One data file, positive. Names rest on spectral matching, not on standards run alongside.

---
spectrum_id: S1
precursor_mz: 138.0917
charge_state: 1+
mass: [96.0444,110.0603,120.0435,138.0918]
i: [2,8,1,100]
ann: ["C5H6NO+ (C3H6 lost)","C6H8NO+ (C2H4 lost)",null,"precursor"]
Annotation: Likely formula C8H11NO ([M+H]+, ion C8H12NO+). Confidence 0.98. It comes off at 4.8 min. Energy setting: 30.
Structure candidates for C8H11NO [M+H]+, most likely first: p-phenetidine, CCOc1ccc(N)cc1 (7%); o-phenetidine, CCOc1ccccc1N (5%); 3-ethoxyaniline, CCOc1cccc(N)c1 (3%); other (85%)

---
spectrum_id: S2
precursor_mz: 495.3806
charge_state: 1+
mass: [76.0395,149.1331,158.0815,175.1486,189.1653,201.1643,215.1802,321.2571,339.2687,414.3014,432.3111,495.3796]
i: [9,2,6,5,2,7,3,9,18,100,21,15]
ann: ["C2H6NO2+",null,"C7H12NO3+","C13H19+",null,"C15H21+",null,null,null,"C26H40NO3+ (C2H11NO2 lost)","C26H42NO4+ (C2H9NO lost)","precursor"]
Annotation: Likely formula C28H47NO5 ([M+NH4]+, ion C28H51N2O5+). Class: Steroids and steroid derivatives. Confidence 0.74. It comes off at 4.8 min. Energy setting: 30.
Structure candidates for C28H47NO5 [M+NH4]+, most likely first: CCOC(=O)CNC(=O)CCC(C)C1CCC2C3CCC4CC(O)CCC4(C)C3CC(O)C12C (6%); CCOC(=O)CNC(=O)CCC(C)C1CCC2C3C(O)CC4CC(O)CCC4(C)C3CCC12C (6%); CCOC1CCC2(C)C(C1)CC(O)C1C2CCC2(C)C(C(C)CCC(=O)NCC(=O)O)CCC12 (in silico) (3%); other (85%)

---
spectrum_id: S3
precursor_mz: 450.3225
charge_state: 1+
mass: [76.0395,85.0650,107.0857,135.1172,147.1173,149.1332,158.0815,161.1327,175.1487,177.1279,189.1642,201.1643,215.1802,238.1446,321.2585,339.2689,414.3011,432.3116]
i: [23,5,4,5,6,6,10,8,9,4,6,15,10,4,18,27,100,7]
ann: ["C2H6NO2+","C5H9O+","C8H11+","C10H15+","C11H15+","C11H17+","C7H12NO3+","C12H17+","C13H19+","C12H17O+","C14H21+","C15H21+","C16H23+","C13H20NO3+","C24H33+ (C2H11NO5 lost)","C24H35O+ (C2H9NO4 lost)","C26H40NO3+ (2 H2O lost)","C26H42NO4+ (H2O lost)"]
Annotation: Level 2: Glycoursodeoxycholic acid | C26H43NO5 | [M+H]+ | CC(CCC(=O)NCC(=O)O)C1CCC2C3C(O)CC4CC(O)CCC4(C)C3CCC12C Alternative with the same formula: glycodeoxycholic acid (CC(CCC(=O)NCC(=O)O)C1CCC2C3CCC4CC(O)CCC4(C)C3CC(O)C12C). Compound class: Steroids and steroid derivatives. It comes off at 4.8 min. Energy setting: 30.

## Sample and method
Instrument: Thermo Q Exactive Plus Orbitrap
Sample: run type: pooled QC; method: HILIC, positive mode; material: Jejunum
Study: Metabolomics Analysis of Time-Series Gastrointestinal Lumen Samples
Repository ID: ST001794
